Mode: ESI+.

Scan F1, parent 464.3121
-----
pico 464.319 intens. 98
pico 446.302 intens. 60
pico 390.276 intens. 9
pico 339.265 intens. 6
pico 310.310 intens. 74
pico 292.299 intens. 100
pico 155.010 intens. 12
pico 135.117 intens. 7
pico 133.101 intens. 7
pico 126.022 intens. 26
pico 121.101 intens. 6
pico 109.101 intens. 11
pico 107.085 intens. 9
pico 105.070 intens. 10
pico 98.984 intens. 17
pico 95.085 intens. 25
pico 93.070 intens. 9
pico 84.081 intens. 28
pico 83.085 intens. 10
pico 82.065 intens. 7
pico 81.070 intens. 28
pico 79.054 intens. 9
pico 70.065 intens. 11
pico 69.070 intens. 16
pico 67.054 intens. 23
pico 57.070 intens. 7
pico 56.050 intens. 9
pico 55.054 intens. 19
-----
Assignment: [M+H]+ of C23H46NO6P. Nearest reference: LPE O-18:2; the fit is partial. tR 202 s.
Fragment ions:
  70.065: C4H8N+
  79.054: C6H7+
  81.070: C6H9+
  82.065: C5H8N+
  83.085: C6H11+
  84.081: C5H10N+
  93.070: C7H9+
  95.085: C7H11+
  98.984: H4O4P+
  107.085: C8H11+
  109.101: C8H13+
  121.101: C9H13+
  135.117: C10H15+
  155.010: C3H8O5P+
  292.299: C20H38N+ loss of C3H9O6P
  310.310: C20H40NO+ loss of C3H7O5P
  390.276: C20H41NO4P+ loss of C3H6O2
  446.302: C23H45NO5P+ loss of H2O

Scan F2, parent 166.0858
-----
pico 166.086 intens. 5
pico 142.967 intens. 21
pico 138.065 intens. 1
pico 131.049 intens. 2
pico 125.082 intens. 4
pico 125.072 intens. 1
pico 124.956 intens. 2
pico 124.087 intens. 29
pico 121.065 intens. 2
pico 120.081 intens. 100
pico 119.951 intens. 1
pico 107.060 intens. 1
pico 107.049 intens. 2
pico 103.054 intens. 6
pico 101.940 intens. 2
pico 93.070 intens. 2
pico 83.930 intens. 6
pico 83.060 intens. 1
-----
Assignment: C9H12NO2+; most likely C9H11NO2 as [M+H]+. No structure assigned. tR 202 s.
Fragment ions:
  103.054: C8H7+ loss of CH5NO2
  120.081: C8H10N+ loss of CH2O2
  166.086: C9H12NO2+ precursor
Chance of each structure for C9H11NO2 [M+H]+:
  0.45 Phenylalanine, NC(Cc1ccccc1)C(=O)O
  0.55 not listed

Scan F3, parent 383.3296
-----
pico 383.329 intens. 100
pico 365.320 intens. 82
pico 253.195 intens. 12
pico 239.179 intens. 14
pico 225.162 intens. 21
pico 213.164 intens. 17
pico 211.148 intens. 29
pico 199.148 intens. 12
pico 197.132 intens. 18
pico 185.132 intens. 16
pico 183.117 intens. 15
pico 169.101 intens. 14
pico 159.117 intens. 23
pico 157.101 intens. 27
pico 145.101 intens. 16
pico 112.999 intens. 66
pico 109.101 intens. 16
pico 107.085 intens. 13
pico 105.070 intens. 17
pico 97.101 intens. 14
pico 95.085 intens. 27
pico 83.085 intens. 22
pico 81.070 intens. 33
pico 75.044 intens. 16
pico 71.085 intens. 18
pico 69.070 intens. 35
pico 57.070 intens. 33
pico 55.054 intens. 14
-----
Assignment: The ion is C27H43O+. tR 203 s.
Fragment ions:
  55.054: C4H7+
  57.070: C4H9+
  69.070: C5H9+
  71.085: C5H11+
  81.070: C6H9+
  83.085: C6H11+
  95.085: C7H11+
  97.101: C7H13+
  105.070: C8H9+
  107.085: C8H11+
  109.101: C8H13+
  145.101: C11H13+
  157.101: C12H13+
  159.117: C12H15+
  169.101: C13H13+
  183.117: C14H15+
  185.132: C14H17+ loss of C13H26O
  197.132: C15H17+ loss of C12H26O
  199.148: C15H19+ loss of C12H24O
  211.148: C16H19+ loss of C11H24O
  213.164: C16H21+ loss of C11H22O
  225.162: C17H21+ loss of C10H22O
  239.179: C18H23+ loss of C9H20O
  253.195: C19H25+ loss of C8H18O
  365.320: C27H41+ loss of H2O
  383.329: C27H43O+ precursor
Chance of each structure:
  0.07 CC(C)CCCC(C)C1CCC2C3C(O)C=C4CC(O)CCC4(C)C3CC(O)C12C as [M+H-2H2O]+
  0.03 cholesta-6,8(14)-dien-3beta,5alpha-diol, CC(C)CCCC(C)C1CCC2=C3C=CC4(O)CC(O)CCC4(C)C3CCC21C as [M+H-H2O]+
  0.03 cholesta-5,7-dien-3beta,25-diol, CC(CCCC(C)(C)O)C1CCC2C3=CC=C4CC(O)CCC4(C)C3CCC21C as [M+H-H2O]+
  0.03 CC(C)CCCC(C)C1CCC2=C3CC(O)C4(O)CC(O)CCC4(C)C3CCC21C as [M+H-2H2O]+ (in silico)
  0.84 not listed

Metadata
Instrument: Q Exactive
Preparation in this study: Aqueous-organic mixed extraction of stomach tissue; reverse phase C8 LC, Q Exactive Plus, positive ESI, data-dependent MS2.
Sample: method: C8 reverse phase, positive ESI, Q Exactive Plus, ddMS2; run type: pooled QC
Study: Mice GIMap Stomach Positive
Accession: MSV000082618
